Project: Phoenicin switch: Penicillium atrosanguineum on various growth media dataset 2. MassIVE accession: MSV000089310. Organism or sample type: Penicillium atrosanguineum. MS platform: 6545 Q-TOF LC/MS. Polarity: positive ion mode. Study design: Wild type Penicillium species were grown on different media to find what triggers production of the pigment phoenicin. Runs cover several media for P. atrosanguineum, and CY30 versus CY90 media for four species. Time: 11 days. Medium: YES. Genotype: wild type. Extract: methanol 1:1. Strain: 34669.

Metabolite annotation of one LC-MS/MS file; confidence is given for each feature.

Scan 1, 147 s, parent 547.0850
519.0916 / 14 C27H19O11+; 501.0796 / 33 C27H17O10+; 491.0967 / 13 C26H19O10+; 485.0863 / 13 C27H17O9+
473.0844 / 20 C26H17O9+; 463.1015 / 13 C25H19O9+; 341.0641 / 100 C18H13O7+; 314.0768 / 16
313.0703 / 14 C17H13O6+; 286.0822 / 13
Annotation: C28H19O12+; most likely C28H18O12 as [M+H]+. No structure assigned.

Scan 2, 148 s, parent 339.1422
339.1430 / 35 C17H23O7+ (precursor); 321.1324 / 56 C17H21O6+; 304.1236 / 1; 303.1219 / 100 C17H19O5+
285.1127 / 5 C17H17O4+; 247.0534 / 2; 193.0128 / 1; 136.0747 / 1
Annotation: Tentative composition C17H23O7+. Another ion of the same compound would help confirm this.

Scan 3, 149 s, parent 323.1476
305.1367 / 5 C17H21O5+; 287.1273 / 100 C17H19O4+; 269.1164 / 15 C17H17O3+; 217.0479 / 6
203.0310 / 5; 189.0532 / 6 C11H9O3+; 187.0406 / 5; 175.0380 / 11 C10H7O3+
95.0856 / 6 C7H11+; 67.0542 / 4
Annotation: C17H23O6+; most likely C17H22O6 as [M+H]+. No structure assigned.

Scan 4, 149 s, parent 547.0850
547.0848 / 100 C28H19O12+ (precursor); 529.0751 / 45 C28H17O11+; 519.0894 / 31 C27H19O11+; 501.0793 / 44 C27H17O10+
491.0921 / 20 C26H19O10+; 485.0829 / 27 C27H17O9+; 341.0640 / 70 C18H13O7+; 315.0868 / 26
314.0753 / 12; 313.0679 / 25 C17H13O6+
Annotation: C28H19O12+; most likely C28H18O12 as [M+H]+. No structure assigned.
Structure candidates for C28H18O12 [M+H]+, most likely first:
CC1Cc2cc(O)c3c(c2C(=O)O1)C(=O)C(O)=C(C1=C(O)C(=O)c2c(c(O)cc4c2C(=O)OC(C)C4)C1=O)C3=O 0.21
Bisnorxanthomegnin, CC1Cc2cc3c(c(O)c2C(=O)O1)C(O)=C(C1=C(O)c2c(cc4c(c2O)C(=O)OC(C)C4)C(=O)C1=O)C(=O)C3=O 0.16
O=C1C=C(O)C(=C2C(=O)C(c3c(O)cc(O)c(-c4cc(O)cc(O)c4)c3O)=C2O)C(O)=C1c1cc(O)cc(O)c1 0.09
other 0.54

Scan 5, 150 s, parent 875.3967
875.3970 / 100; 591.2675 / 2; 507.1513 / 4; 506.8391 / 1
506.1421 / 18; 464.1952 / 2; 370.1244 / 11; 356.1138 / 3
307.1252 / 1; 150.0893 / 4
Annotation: No confident match or formula.

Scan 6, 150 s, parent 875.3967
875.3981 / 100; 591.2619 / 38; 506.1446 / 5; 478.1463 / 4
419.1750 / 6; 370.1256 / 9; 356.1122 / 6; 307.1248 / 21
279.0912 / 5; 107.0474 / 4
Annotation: Unassigned.

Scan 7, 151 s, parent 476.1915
476.1916 / 15 C25H26N5O5+ (precursor); 459.1831 / 2; 458.1811 / 93 C25H24N5O4+; 441.1740 / 2
440.1709 / 100 C25H22N5O3+; 228.0762 / 8 C12H10N3O2+; 213.1014 / 77 C13H13N2O+; 201.1013 / 1
185.1069 / 4 C12H13N2+
Annotation: C25H26N5O5+; most likely C25H25N5O5 as [M+H]+. No structure assigned.
Structure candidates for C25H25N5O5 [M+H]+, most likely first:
CC1(C)NC2N(C1=O)c1ccccc1C2(O)CC1C(=O)NC(C)(O)c2nc3ccccc3c(=O)n21 (in silico) 0.19
other 0.81

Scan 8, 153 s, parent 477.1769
369.1695 / 9; 243.1121 / 81 C14H15N2O2+; 225.1013 / 23 C14H13N2O+; 213.1012 / 29 C13H13N2O+
199.1217 / 14 C13H15N2+; 197.1064 / 20 C13H13N2+; 186.1097 / 18; 185.1065 / 100 C12H13N2+
183.0905 / 69 C12H11N2+; 182.0952 / 15 C13H12N+
Annotation: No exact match. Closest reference: Tryptoquivaline Q, CC1(C)NC2N(C1=O)c1ccccc1C2(O)CC(C(=O)O)n1cnc2ccccc2c1=O ([M+H]+ 435.1663), shifted by +42.0106 (+C2H2O). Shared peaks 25, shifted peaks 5. That gives C25H24N4O6 ([M+H]+). The formula is firmer than the structure.

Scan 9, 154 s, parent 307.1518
289.1425 / 100 C17H21O4+; 271.1312 / 11 C17H19O3+; 201.0539 / 2; 191.0336 / 1
189.0533 / 2; 187.0383 / 4; 175.0380 / 11 C10H7O3+
Annotation: C17H23O5+; most likely C17H22O5 as [M+H]+. No structure assigned.

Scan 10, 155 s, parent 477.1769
243.1112 / 78 C14H15N2O2+; 225.1013 / 23 C14H13N2O+; 213.1013 / 31 C13H13N2O+; 199.1207 / 17
197.1067 / 27 C13H13N2+; 186.1092 / 18; 185.1065 / 100 C12H13N2+; 183.0903 / 56 C12H11N2+
156.0796 / 12 C11H10N+; 60.0433 / 14 C2H6NO+
Annotation: C25H25N4O6+; most likely C25H24N4O6 as [M+H]+. No structure assigned.
Structure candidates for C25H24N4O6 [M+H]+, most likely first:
CC(=O)c1nc2ccccc2c(=O)n1C(CC1(O)c2ccccc2N2C(=O)C(C)(C)NC21)C(=O)O 0.17
other 0.83

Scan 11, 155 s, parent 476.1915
476.1967 / 19 C25H26N5O5+ (precursor); 459.1654 / 26 C25H23N4O5+; 458.1806 / 75 C25H24N5O4+; 440.1703 / 85 C25H22N5O3+
415.2089 / 29; 281.1385 / 3; 228.0768 / 10 C12H10N3O2+; 213.1011 / 100 C13H13N2O+
119.0853 / 25 C9H11+; 101.0703 / 20 C4H9N2O+
Annotation: C25H26N5O5+; most likely C25H25N5O5 as [M+H]+. No structure assigned.
Structure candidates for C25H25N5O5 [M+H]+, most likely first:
CC1(C)NC2N(C1=O)c1ccccc1C2(O)CC1C(=O)NC(C)(O)c2nc3ccccc3c(=O)n21 (in silico) 0.19
other 0.81

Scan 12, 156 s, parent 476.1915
440.1698 / 9 C25H22N5O3+; 271.1063 / 3; 228.0765 / 10 C12H10N3O2+; 214.1055 / 2
213.1014 / 100 C13H13N2O+; 185.1064 / 9 C12H13N2+; 135.0799 / 5 C9H11O+; 119.0850 / 14 C9H11+
101.0703 / 9 C4H9N2O+; 69.0329 / 2
Annotation: C25H26N5O5+; most likely C25H25N5O5 as [M+H]+. No structure assigned. Likely class: Diazanaphthalenes.
Structure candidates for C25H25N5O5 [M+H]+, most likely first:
CC1(C)NC2N(C1=O)c1ccccc1C2(O)CC1C(=O)NC(C)(O)c2nc3ccccc3c(=O)n21 (in silico) 0.15
other 0.85

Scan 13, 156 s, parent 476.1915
243.1124 / 3; 228.0758 / 11 C12H10N3O2+; 213.1012 / 41 C13H13N2O+; 185.1064 / 100 C12H13N2+
168.0783 / 5; 135.0797 / 5; 119.0848 / 17; 101.0711 / 4
60.0432 / 4; 59.0595 / 5
Annotation: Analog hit: Scequinadoline I | CC(C)C1(O)NC(=O)C(CC2(O)c3ccccc3N3C(=O)C(C)(C)NC32)n2c1nc1ccccc1c2=O | [M+H]+ | delta -28.0313 | -C2H4. 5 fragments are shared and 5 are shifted. Ion C25H26N5O5+, neutral C25H25N5O5. Treat the relationship as a lead only.

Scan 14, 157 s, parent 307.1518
201.0554 / 43; 191.0312 / 40 C10H7O4+; 187.0385 / 90; 175.0387 / 100 C10H7O3+
173.0230 / 50; 163.0386 / 42 C9H7O3+; 131.0493 / 49 C9H7O+; 119.0486 / 34 C8H7O+
91.0531 / 37 C7H7+; 55.0539 / 79 C4H7+
Annotation: C17H23O5+; most likely C17H22O5 as [M+H]+. No structure assigned.
Structure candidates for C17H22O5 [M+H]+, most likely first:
CCCCCCCC1CC2=CC(=O)C(C(=O)O)=C(O)C2=CO1 0.15
other 0.85

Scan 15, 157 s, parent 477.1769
460.1685 / 6; 459.1653 / 100 C25H23N4O5+; 441.1731 / 13; 441.1540 / 15 C25H21N4O4+
416.2138 / 9; 397.1635 / 6; 271.1065 / 10 C15H15N2O3+; 245.1158 / 4 C15H17O3+
213.1010 / 13 C13H13N2O+; 101.0707 / 7 C4H9N2O+
Annotation: C25H25N4O6+; most likely C25H24N4O6 as [M+H]+. No structure assigned.

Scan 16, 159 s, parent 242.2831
242.2824 / 17 C16H36N+ (precursor); 160.1097 / 7; 114.0562 / 7; 85.1006 / 36 C6H13+
71.9579 / 3; 71.0845 / 53 C5H11+; 57.0688 / 100 C4H9+; 55.0523 / 7 C4H7+
43.0536 / 59 C3H7+
Annotation: Ion formula C16H36N+; adduct and structure open.

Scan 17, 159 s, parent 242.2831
91.0553 / 3; 57.0698 / 45 C4H9+; 43.0537 / 100 C3H7+; 43.0173 / 4
41.0377 / 18 C3H5+
Annotation: Ion formula C16H36N+; adduct and structure open. Likely class: Organonitrogen compounds.

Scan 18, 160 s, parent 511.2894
219.1479 / 4; 179.0021 / 1; 171.1482 / 13 C9H19N2O+; 166.0846 / 4
120.0803 / 100 C8H10N+; 79.0528 / 1; 72.0805 / 63 C4H10N+; 55.0543 / 1
45.0329 / 1
Annotation: Ion formula C28H39N4O5+; adduct and structure open.

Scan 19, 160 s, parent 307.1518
307.1515 / 3 C17H23O5+ (precursor); 290.1467 / 5; 289.1421 / 100 C17H21O4+; 271.1320 / 10 C17H19O3+
217.0806 / 3; 201.0540 / 2; 189.0534 / 7 C11H9O3+; 187.0384 / 6
175.0383 / 10 C10H7O3+; 117.0434 / 2
Annotation: C17H23O5+; most likely C17H22O5 as [M+H]+. No structure assigned.

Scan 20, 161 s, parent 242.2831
86.0632 / 2; 85.0976 / 2; 71.0844 / 80 C5H11+; 69.0700 / 4
57.0698 / 100 C4H9+; 43.0534 / 18 C3H7+; 41.0390 / 8 C3H5+
Annotation: Ion formula C16H36N+; adduct and structure open.

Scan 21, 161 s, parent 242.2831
115.0521 / 32; 57.0694 / 100 C4H9+; 55.0543 / 7 C4H7+; 43.0536 / 95 C3H7+
41.0633 / 2; 41.0383 / 78 C3H5+
Annotation: Ion formula C16H36N+; adduct and structure open. Likely class: Organonitrogen compounds.

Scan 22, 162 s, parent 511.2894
511.2920 / 14 C28H39N4O5+ (precursor); 346.2115 / 32; 313.1530 / 86; 265.1532 / 28 C14H21N2O3+
247.1427 / 14 C14H19N2O2+; 219.1484 / 12 C13H19N2O+; 199.1423 / 66 C10H19N2O2+; 171.1484 / 72 C9H19N2O+
120.0801 / 100 C8H10N+; 72.0800 / 23 C4H10N+
Annotation: C28H39N4O5+; most likely C28H38N4O5 as [M+H]+. No structure assigned.
Structure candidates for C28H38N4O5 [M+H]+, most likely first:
CC(C)C(N)C(=O)NC(C(=O)NC(Cc1ccccc1)C(=O)NC(Cc1ccccc1)C(=O)O)C(C)C (in silico) 0.20
Bilaid A, CC(C)C(NC(=O)C(N)Cc1ccccc1)C(=O)NC(C(=O)NC(Cc1ccccc1)C(=O)O)C(C)C 0.03
other 0.77

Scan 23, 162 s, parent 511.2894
273.0172 / 1; 219.1476 / 3; 199.1423 / 4 C10H19N2O2+; 191.1518 / 1
171.1498 / 10 C9H19N2O+; 166.0874 / 6 C9H12NO2+; 120.0803 / 100 C8H10N+; 120.0014 / 2
72.0800 / 76 C4H10N+; 59.0477 / 2
Annotation: Ion formula C28H39N4O5+; adduct and structure open.

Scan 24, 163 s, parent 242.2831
242.2827 / 100 C16H36N+ (precursor); 211.0961 / 5; 207.1337 / 1; 71.0845 / 11 C5H11+
57.0689 / 16 C4H9+; 43.0545 / 5 C3H7+; 41.0376 / 6 C3H5+
Annotation: Ion formula C16H36N+; adduct and structure open.

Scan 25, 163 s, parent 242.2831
242.2808 / 43 C16H36N+ (precursor); 83.0851 / 14 C6H11+; 71.0842 / 77 C5H11+; 57.0694 / 100 C4H9+
43.0535 / 22 C3H7+; 41.0367 / 3
Annotation: Ion formula C16H36N+; adduct and structure open.

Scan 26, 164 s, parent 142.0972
101.0690 / 15 C4H9N2O+; 100.9313 / 4; 100.1118 / 4; 100.0874 / 7 C4H10N3+
100.0496 / 6 C3H6N3O+; 87.0086 / 5; 60.0436 / 28 C2H6NO+; 59.0597 / 100 C2H7N2+
43.0173 / 11 C2H3O+; 42.0341 / 7 C2H4N+
Annotation: C6H12N3O+; most likely C6H11N3O as [M+H]+. No structure assigned.

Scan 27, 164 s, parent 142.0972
124.0858 / 4 C6H10N3+; 100.9330 / 3; 83.0601 / 6 C4H7N2+; 60.0451 / 11 C2H6NO+
59.0591 / 100 C2H7N2+; 43.0172 / 29 C2H3O+; 42.0326 / 29 C2H4N+
Annotation: C6H12N3O+; most likely C6H11N3O as [M+H]+. No structure assigned.

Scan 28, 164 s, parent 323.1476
323.1466 / 100 C17H23O6+ (precursor); 305.2744 / 3; 305.1391 / 30 C17H21O5+; 287.1282 / 50 C17H19O4+
270.1234 / 4; 269.1133 / 8 C17H17O3+; 259.1313 / 5 C16H19O3+; 258.0542 / 2
207.0642 / 10 C11H11O4+; 193.0478 / 16 C10H9O4+
Annotation: C17H23O6+; most likely C17H22O6 as [M+H]+. No structure assigned.

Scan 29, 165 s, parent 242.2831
85.8678 / 5; 67.0871 / 8; 57.9350 / 22; 57.0701 / 77 C4H9+
55.0543 / 70 C4H7+; 43.0536 / 60 C3H7+; 41.0382 / 100 C3H5+
Annotation: Ion formula C16H36N+; adduct and structure open. Likely class: Organonitrogen compounds.

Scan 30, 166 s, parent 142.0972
100.0863 / 8 C4H10N3+; 60.0436 / 42 C2H6NO+; 59.0596 / 100 C2H7N2+; 55.0543 / 1
43.0172 / 59 C2H3O+; 42.0329 / 70 C2H4N+
Annotation: C6H12N3O+; most likely C6H11N3O as [M+H]+. No structure assigned.
